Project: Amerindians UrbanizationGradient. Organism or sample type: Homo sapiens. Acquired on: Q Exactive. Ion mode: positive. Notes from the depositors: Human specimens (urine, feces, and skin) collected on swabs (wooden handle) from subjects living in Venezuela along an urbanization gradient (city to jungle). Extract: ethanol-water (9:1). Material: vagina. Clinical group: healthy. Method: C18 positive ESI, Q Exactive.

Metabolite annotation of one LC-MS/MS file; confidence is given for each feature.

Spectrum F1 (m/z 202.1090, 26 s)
strong (>30%): 161.0825 [C8H9N4+] 179.0928
medium (5-30%): 57.0704 [C4H9+] 114.0554 132.0548 169.0497
weak (<5%): 74.0968 93.0070
Interpretation: Ion formula C10H12N5+; adduct and structure open. Estimated probability 0.99.

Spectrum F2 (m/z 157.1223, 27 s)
strong (>30%): 55.0548 [C4H7+] 69.0703 [C5H9+] 83.0858 [C6H11+] 93.0701 [C7H9+] 97.0648 [C6H9O+] 97.1013 [C7H13+]
medium (5-30%): 57.0704 [C4H9+] 81.0701 [C6H9+] 83.0495 [C5H7O+] 95.0857 [C7H11+] 111.0807 [C7H11O+] 121.1014 139.0754 139.1119 [C9H15O+]
Interpretation: Likely formula C9H16O2 ([M+H]+, ion C9H17O2+). Estimated probability 0.97.
Possible structures for C9H16O2 [M+H]+ (probability): 7% Hept-trans-2-en-1-yl acetate, CCCCC=CCOC(C)=O | 6% hex-2-en-1-yl propanoate, CCCC=CCOC(=O)CC | 4% Delta-nonalactone, CCCCC1CCCC(=O)O1 | 3% Allyl hexanoate, C=CCOC(=O)CCCCC | 80% other

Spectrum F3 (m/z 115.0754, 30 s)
strong (>30%): 55.0548 [C4H7+] 69.0703 [C5H9+]
medium (5-30%): 55.0184 59.0498 [C3H7O+] 69.0339 [C4H5O+] 73.0651 [C4H9O+] 74.0967 97.0648 [C6H9O+] 115.0756 [precursor]
weak (<5%): 57.0341 79.0545 [C6H7+] 86.0602 87.0442 [C4H7O2+] 97.1012
Interpretation: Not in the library, but it fragments like Mevalolactone (CC1(O)CCOC(=O)C1) offset by -15.9949 = -O. That gives C6H10O2 ([M+H]+). Reads as one oxygen fewer (a deoxy form). The formula is firmer than the structure.

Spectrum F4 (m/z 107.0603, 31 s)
strong (>30%): 66.0343 [C4H4N+] 67.0295 [C3H3N2+] 79.0545
medium (5-30%): 91.0294 [C5H3N2+] 107.0604 [precursor]
weak (<5%): 53.0392 80.0498 80.0581 91.0542 95.0492
Interpretation: Ion formula C6H7N2+; adduct and structure open. Estimated probability 1.00.

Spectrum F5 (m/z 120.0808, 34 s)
strong (>30%): 120.0809 [precursor]
medium (5-30%): 91.0543 [C7H7+] 93.0700 [C7H9+] 103.0543 [C8H7+]
weak (<5%): 56.9653 82.0652 [C5H8N+] 84.9597 95.0491 97.0082 97.0326 104.0577 106.0379 108.0389 117.0443
Interpretation: Ion formula C8H10N+; adduct and structure open. Estimated probability 1.00.

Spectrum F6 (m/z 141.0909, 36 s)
strong (>30%): 97.0649 [C6H9O+]
medium (5-30%): 55.0184 [C3H3O+] 71.0495 [C4H7O+] 72.9375 81.0701 [C6H9+] 90.9478 95.0493 [C6H7O+] 95.0856 [C7H11+] 100.0758 113.9638 131.9744 141.0911 [precursor]
weak (<5%): 67.0546 [C5H7+] 98.0682
Interpretation: Ion formula C8H13O2+; adduct and structure open. Estimated probability 0.99.

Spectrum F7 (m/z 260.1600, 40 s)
strong (>30%): 83.0606 [C4H7N2+] 84.0446 [C4H6NO+] 86.0966 [C5H12N+] 132.1020 [C6H14NO2+] 197.1286 [C10H17N2O2+] 242.1501 [C11H20N3O3+] 243.1337 [C11H19N2O4+]
medium (5-30%): 74.0968 101.0711 [C4H9N2O+] 102.0551 [C4H8NO2+] 116.0706 129.0659 [C5H9N2O2+] 141.0659 [C6H9N2O2+] 196.1449
Interpretation: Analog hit: gamma-Glutamylleucine | CC(C)CC(N=C(O)CCC(N)C(=O)O)C(=O)O | [M+H]+ | delta -0.9840 | +HN -O. Ion C11H22N3O4+, neutral C11H21N3O4. Treat the relationship as a lead only.

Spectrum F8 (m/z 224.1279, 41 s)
strong (>30%): 105.0700 [C8H9+] 224.1285 [precursor]
medium (5-30%): 120.0809 [C8H10N+] 121.0649 [C8H9O+] 134.0965 [C9H12N+] 164.1071 [C10H14NO+]
weak (<5%): 106.0734 121.0841 122.0966 [C8H12N+] 151.0757 153.1388 155.9748 177.9562 200.9722
Interpretation: Ion formula C12H18NO3+; adduct and structure open. Estimated probability 1.00.

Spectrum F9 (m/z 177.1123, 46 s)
strong (>30%): 97.0649 [C6H9O+] 141.0910 [C8H13O2+]
medium (5-30%): 58.0657 81.0701 [C6H9+] 95.0856 [C7H11+] 119.0493 123.0806 128.9507 141.0549 146.9614 160.0759
weak (<5%): 113.0597 135.9454 149.0234
Interpretation: Likely formula C8H16O4 ([M+H]+, ion C8H17O4+). Estimated probability 0.95.
Possible structures for C8H16O4 [M+H]+ (probability): 18% CC(O)C1(O)CCC(O)OC1C (in silico) | 4% 2,3-Dihydropyrenophorolic acid, CC(O)CCC(O)CCC(=O)O | 78% other

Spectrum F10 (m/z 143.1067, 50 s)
strong (>30%): 71.0495 [C4H7O+] 84.9599 85.0650 [C5H9O+] 107.0856 [C8H11+] 125.0962
medium (5-30%): 55.0548 [C4H7+] 57.0704 [C4H9+] 69.0339 [C4H5O+] 73.0651 [C4H9O+] 83.0494 [C5H7O+] 83.0857 [C6H11+] 97.1013 [C7H13+] 102.9703 143.1068 [precursor]
Interpretation: Ion formula C8H15O2+; adduct and structure open. Estimated probability 1.00.

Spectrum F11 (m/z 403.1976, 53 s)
strong (>30%): 223.1332 [C13H19O3+]
medium (5-30%): 83.0494 [C5H7O+] 85.0288 [C4H5O2+] 86.0965 122.0964 129.0546 [C6H9O3+] 145.1012 [C11H13+] 151.0757 [C9H11O2+] 159.1174 [C12H15+] 163.1114 [C11H15O+] 205.1223 [C13H17O2+] 224.1366 241.1433 [C13H21O4+]
weak (<5%): 105.0698 [C8H9+]
Interpretation: Likely formula C19H30O9 ([M+H]+, ion C19H31O9+). Estimated probability 0.92.

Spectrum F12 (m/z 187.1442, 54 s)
strong (>30%): 86.0966 [C5H12N+] 128.1071 [C7H14NO+ (piece *CCCCCNC(C)=O)] 145.1337 [C7H17N2O+]
medium (5-30%): 72.0448 [C3H6NO+] 187.1442 [precursor]
weak (<5%): 141.0911 146.1374 169.1338 [C9H17N2O+]
Interpretation: [M+H]+ of N-(5-acetamidopentyl)acetamide (C9H18N2O2); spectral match. CC(=O)NCCCCCNC(C)=O

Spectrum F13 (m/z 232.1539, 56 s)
strong (>30%): 72.0811 [C4H10N+] 86.0966 [C5H12N+]
medium (5-30%): 73.0844 87.0997 128.1070 [C7H14NO+] 132.1019 [C6H14NO2+] 145.1336 185.1650 187.1442
weak (<5%): 55.0547 [C4H7+] 85.0286 [C4H5O2+] 99.0442 130.0323 205.0386
Interpretation: Ion formula C11H22NO4+; adduct and structure open. Estimated probability 1.00.

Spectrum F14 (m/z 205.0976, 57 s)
strong (>30%): 146.0602 [C9H8NO+] 188.0708 [C11H10NO2+]
medium (5-30%): 118.0652 [C8H8N+] 144.0810 [C10H10N+] 159.0919 [C10H11N2+]
weak (<5%): 132.0809 [C9H10N+] 141.0911 169.0861 170.0603 [C11H8NO+] 189.0742
Interpretation: Putatively Tryptophan (C11H12N2O2, [M+H]+): NC(Cc1c[nH]c2ccccc12)C(=O)O Ambiguous: O=C(O)CNCc1c[nH]c2ccccc12 fits too.

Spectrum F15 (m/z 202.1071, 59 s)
strong (>30%): 58.0657 114.1279 125.0599 [C7H9O2+] 185.0811 [C9H13O4+]
medium (5-30%): 69.0339 [C4H5O+] 83.0607 84.9600 88.0394 118.0465 121.0649 [C8H9O+] 139.0756 [C8H11O2+] 149.0600 [C9H9O2+] 167.0705 [C9H11O3+] 171.0857
Interpretation: Ion formula C9H16NO4+; adduct and structure open. Estimated probability 1.00.

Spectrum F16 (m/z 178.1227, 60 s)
strong (>30%): 119.0492 [C8H7O+] 178.1227 [precursor]
medium (5-30%): 58.0656 [C3H8N+] 91.0543 [C7H7+] 105.0700 [C8H9+] 118.0463
weak (<5%): 56.0501 [C3H6N+] 59.0734 104.0529 109.0410 120.0526 131.9746 142.0947 147.0434
Interpretation: Ion formula C11H16NO+; adduct and structure open. Estimated probability 1.00.
Possible structures for C11H16NO [M]+ (probability): 16% (2-formylphenyl)methyl-trimethylazanium, C[N+](C)(C)Cc1ccccc1C=O | 9% trimethyl(phenacyl)azanium, C[N+](C)(C)CC(=O)c1ccccc1 | 6% (3-formylphenyl)methyl-trimethylazanium, C[N+](C)(C)Cc1cccc(C=O)c1 | 69% other

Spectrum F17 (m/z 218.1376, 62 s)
strong (>30%): 95.0492 [C6H7O+] 123.0806 158.1180 [C8H16NO2+] 172.1334 [C9H18NO2+] 172.9527 183.1020 [C10H15O3+]
medium (5-30%): 86.0965 95.0856 [C7H11+] 99.0443 [C5H7O2+] 125.0598 [C7H9O2+] 165.0915 [C10H13O2+] 190.9631 194.9433 218.1377 [precursor]
Interpretation: Ion formula C10H20NO4+; adduct and structure open. Estimated probability 1.00.

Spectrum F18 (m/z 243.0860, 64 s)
strong (>30%): 140.0469 [C7H8O3+•] 155.0704 [C8H11O3+] 181.0497 [C9H9O4+] 215.0593
medium (5-30%): 123.0440 [C7H7O2+] 137.0600 [C8H9O2+] 163.0280 165.0550 [C9H9O3+] 193.0497 [C10H9O4+] 197.0486 207.0654 [C11H11O4+] 225.0764 [C11H13O5+] 233.0697 243.0857 [precursor]
Interpretation: Likely formula C11H14O6 ([M+H]+, ion C11H15O6+). Estimated probability 0.97.
Possible structures for C11H14O6 [M+H]+ (probability): 48% 2,3-dihydroxy-1-(4-hydroxy-3,5-dimethoxyphenyl)propan-1-one, COc1cc(C(=O)C(O)CO)cc(OC)c1O | 4% methyl 2-hydroxy-2-(4-hydroxy-3,5-dimethoxyphenyl)acetate, COC(=O)C(O)c1cc(OC)c(O)c(OC)c1 | 48% other

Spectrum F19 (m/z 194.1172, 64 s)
strong (>30%): 105.0700 [C8H9+] 135.0442 [C8H7O2+] 194.1176 [precursor]
medium (5-30%): 56.9654 58.0657 [C3H8N+] 87.0441 [C4H7O2+] 93.0702 [C7H9+] 95.0491 [C6H7O+] 106.0734 133.1012 134.0960 [C9H12N+] 134.1047 135.0803 [C9H11O+] 159.0918
Interpretation: Ion formula C11H16NO2+; adduct and structure open. Estimated probability 1.00.

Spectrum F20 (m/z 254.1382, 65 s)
strong (>30%): 105.0700 [C8H9+] 236.1283 [C13H18NO3+]
medium (5-30%): 134.0963 [C9H12N+] 237.1314 254.1389 [precursor]
weak (<5%): 86.0965 87.0443 89.0598 133.0861 146.0961 170.0577 176.1075 213.9224 218.1177
Interpretation: Likely formula C13H19NO4 ([M+H]+, ion C13H20NO4+). Estimated probability 0.97.

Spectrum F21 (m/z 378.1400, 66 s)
strong (>30%): 140.0469 [C7H8O3+•] 155.0704 [C8H11O3+] 181.0860 [C10H13O3+] 199.0602 [C9H11O5+]
medium (5-30%): 85.0285 [C4H5O2+] 95.0492 [C6H7O+] 123.0441 [C7H7O2+] 180.0867 [C6H14NO5+] 181.0505 [C9H9O4+] 199.0965 [C10H15O4+]
weak (<5%): 97.0286 [C5H5O2+] 105.0699 [C8H9+] 122.0963 127.0392 [C6H7O3+]
Interpretation: [M+NH4]+ of C15H20O10: Glucosyringic acid, COc1cc(C(=O)O)cc(OC)c1OC1OC(CO)C(O)C(O)C1O, or an isomer much like it. Estimated probability 0.94.
Possible structures for C15H20O10 [M+NH4]+ (probability): 35% Glucosyringic acid, COc1cc(C(=O)O)cc(OC)c1OC1OC(CO)C(O)C(O)C1O | 18% Benzoic acid + 1O, 2MeO, O-Hex, COc1cc(C(=O)OC2OC(CO)C(O)C(O)C2O)cc(OC)c1O | 47% other

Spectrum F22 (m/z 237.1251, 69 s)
strong (>30%): 120.0808 [C8H10N+] 166.0864 [C9H12NO2+]
medium (5-30%): 105.0700 [C8H9+]
weak (<5%): 72.0812 86.0966 87.0442 95.0492 122.0965 149.0604 167.0902 172.9528 191.1184 [C11H15N2O+] 213.9226 237.1276
Interpretation: Likely formula C12H16N2O3 ([M+H]+, ion C12H17N2O3+). Estimated probability 0.97.
Possible structures for C12H16N2O3 [M+H]+ (probability): 30% Ala-phe, CC(N)C(=O)NC(Cc1ccccc1)C(=O)O | 70% other

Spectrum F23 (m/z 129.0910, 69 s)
strong (>30%): 56.9653 71.0495 [C4H7O+] 117.0386
medium (5-30%): 55.0184 [C3H3O+] 55.0548 [C4H7+] 59.0496 [C3H7O+] 69.0702 [C5H9+] 83.0857 [C6H11+] 97.0077 108.0333 109.0412 111.0805 [C7H11O+] 118.0466 126.0438
Interpretation: Likely formula C7H12O2 ([M+H]+, ion C7H13O2+). Estimated probability 0.93.

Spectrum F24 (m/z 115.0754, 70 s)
strong (>30%): 69.0703 [C5H9+]
medium (5-30%): 56.9653 73.0651 [C4H9O+] 97.0649 [C6H9O+] 115.0755 [precursor]
weak (<5%): 55.0548 67.0547 70.0736 71.0295 79.0545
Interpretation: Likely formula C6H10O2 ([M+H]+, ion C6H11O2+). Class: Lactones. Estimated probability 0.97.
Possible structures for C6H10O2 [M+H]+ (probability): 27% Caprolactone, O=C1CCCCCO1 | 5% 5-Hexanolide, CC1CCCC(=O)O1 | 4% Gamma-Caprolactone, CCC1CCC(=O)O1 | 64% other

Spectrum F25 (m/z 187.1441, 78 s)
strong (>30%): 86.0966 [C5H12N+] 128.1071 [C7H14NO+] 145.1337 [C7H17N2O+]
medium (5-30%): 72.0447 [C3H6NO+] 81.0702 95.0856 123.0805 141.0910 144.0810 151.0754 155.0339 163.9406 169.0860 187.1441 [precursor]
Interpretation: Formula C9H18N2O2, ion [M+H]+. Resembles N-(5-acetamidopentyl)acetamide (CC(=O)NCCCCCNC(C)=O) but not peak for peak; possibly an isomer.

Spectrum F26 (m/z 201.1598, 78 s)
strong (>30%): 86.0966 [C5H12N+] 128.1071 [C7H14NO+] 145.1337 [C7H17N2O+ (piece *NCCCCCNC(C)=O)]
medium (5-30%): 72.0448 [C3H6NO+] 142.1228 [C8H16NO+ (piece *CCCCCNC(=O)CC)] 159.1494 [C8H19N2O+] 201.1599 [precursor]
weak (<5%): 57.0340 [C3H5O+] 86.0603 [C4H8NO+] 99.0443 144.0810 146.1373 183.1494 [C10H19N2O+]
Interpretation: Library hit: CCC(=O)NCCCCCNC(C)=O; C10H20N2O2; [M+H]+.

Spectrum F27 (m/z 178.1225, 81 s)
strong (>30%): 119.0493 [C8H7O+] 178.1227 [precursor]
medium (5-30%): 58.0657 [C3H8N+] 91.0543 [C7H7+] 105.0700 [C8H9+]
weak (<5%): 59.0734 113.9637 120.0526 122.0964 [C8H12N+] 129.0701 131.9747 146.0965 [C10H12N+] 147.0441 160.0758
Interpretation: Ion formula C11H16NO+; adduct and structure open. Estimated probability 1.00.
Possible structures for C11H16NO [M]+ (probability): 29% (3-formylphenyl)methyl-trimethylazanium, C[N+](C)(C)Cc1cccc(C=O)c1 | 27% (2-formylphenyl)methyl-trimethylazanium, C[N+](C)(C)Cc1ccccc1C=O | 16% trimethyl(phenacyl)azanium, C[N+](C)(C)CC(=O)c1ccccc1 | 4% (4-formylphenyl)methyl-trimethylazanium, C[N+](C)(C)Cc1ccc(C=O)cc1 | 24% other

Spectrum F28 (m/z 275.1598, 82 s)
strong (>30%): 111.0806 [C7H11O+] 129.0659 [C5H9N2O2+] 130.0500 [C5H8NO3+] 147.0766 [C5H11N2O3+]
medium (5-30%): 55.0548 [C4H7+] 74.0967 [C4H12N+] 83.0606 [C4H7N2+] 83.0858 [C6H11+] 84.0446 [C4H6NO+] 101.0711 [C4H9N2O+] 128.1071 [C7H14NO+] 240.1230 [C12H18NO4+] 257.1496 [C12H21N2O4+]
weak (<5%): 239.1395 [C12H19N2O3+]
Interpretation: Likely formula C12H22N2O5 ([M+H]+, ion C12H23N2O5+). Estimated probability 0.99.
Possible structures for C12H22N2O5 [M+H]+ (probability): 30% N(2)-(3-hydroxy-3-methylhexanoyl)-glutamine, CCCC(C)(O)CC(=O)NC(CCC(N)=O)C(=O)O | 3% 5-amino-2-(3-hydroxyheptanoylamino)-5-oxopentanoic acid, CCCCC(O)CC(=O)NC(CCC(N)=O)C(=O)O (in silico) | 67% other

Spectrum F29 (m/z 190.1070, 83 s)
strong (>30%): 137.0598 [C8H9O2+] 155.0705 [C8H11O3+] 162.0551 173.0811 [C8H13O4+]
medium (5-30%): 81.0701 [C6H9+] 105.9631 109.0649 [C7H9O+] 111.0442 [C6H7O2+] 127.0754 [C7H11O2+] 139.9822 167.9773
weak (<5%): 114.1275 121.9660 174.0842
Interpretation: Likely formula C8H12O4 ([M+NH4]+, ion C8H16NO4+). Estimated probability 0.93.

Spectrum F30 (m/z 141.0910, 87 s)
strong (>30%): 81.0701 [C6H9+] 85.0286 [C4H5O2+] 95.0856 [C7H11+] 97.0649 [C6H9O+] 123.0805
medium (5-30%): 55.0184 [C3H3O+] 56.9653 57.0340 [C3H5O+] 67.0546 [C5H7+] 95.0493 [C6H7O+] 113.0962 [C7H13O+] 113.9638 130.0464 141.0910 [precursor]
Interpretation: Ion formula C8H13O2+; adduct and structure open. Estimated probability 1.00.

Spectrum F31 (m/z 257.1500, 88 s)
strong (>30%): 84.0446 [C4H6NO+] 111.0805 [C7H11O+] 129.0659 [C5H9N2O2+] 130.0500 [C5H8NO3+] 147.0765 [C5H11N2O3+]
medium (5-30%): 55.0548 [C4H7+] 83.0606 [C4H7N2+] 83.0858 [C6H11+] 101.0711 [C4H9N2O+] 128.1071 [C7H14NO+] 140.0681
weak (<5%): 69.0338 [C4H5O+] 86.0967 [C5H12N+] 99.0443 [C5H7O2+]
Interpretation: Ion formula C12H21N2O4+; adduct and structure open. Estimated probability 1.00.

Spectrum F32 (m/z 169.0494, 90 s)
strong (>30%): 109.0285 [C6H5O2+] 109.0649 111.0442 [C6H7O2+] 123.0805 141.0546 [C7H9O3+] 169.0497 [precursor]
medium (5-30%): 79.0545 [C6H7+] 81.0337 [C5H5O+] 81.0701 [C6H9+] 95.0856 126.0312 [C6H6O3+•] 151.0755 154.0262
weak (<5%): 107.0856
Interpretation: Likely formula C8H8O4 ([M+H]+, ion C8H9O4+). Estimated probability 0.96.
Possible structures for C8H8O4 [M+H]+ (probability): 18% 2,6-Dimethoxyquinone, COC1=CC(=O)C=C(OC)C1=O | 14% 2,5-Dimethoxy-1,4-benzoquinone, COC1=CC(=O)C(OC)=CC1=O | 5% 4,5-dimethoxycyclohexa-3,5-diene-1,2-dione, COC1=CC(=O)C(=O)C=C1OC | 4% 3,5-dimethoxycyclohexa-3,5-diene-1,2-dione, COC1=CC(=O)C(=O)C(OC)=C1 | 59% other

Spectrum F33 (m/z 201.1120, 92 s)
strong (>30%): 99.0441 [C5H7O2+] 155.1068 [C9H15O2+] 165.0912 [C10H13O2+] 183.1017 [C10H15O3+]
medium (5-30%): 71.0495 [C4H7O+] 95.0856 [C7H11+] 97.0649 [C6H9O+] 119.0856 [C9H11+] 123.0805 125.0598 [C7H9O2+] 127.0754 [C7H11O2+] 137.0962 [C9H13O+] 141.0910 [C8H13O2+] 144.0809
Interpretation: Ion formula C10H17O4+; adduct and structure open. Possibly formed in the source. Estimated probability 1.00.
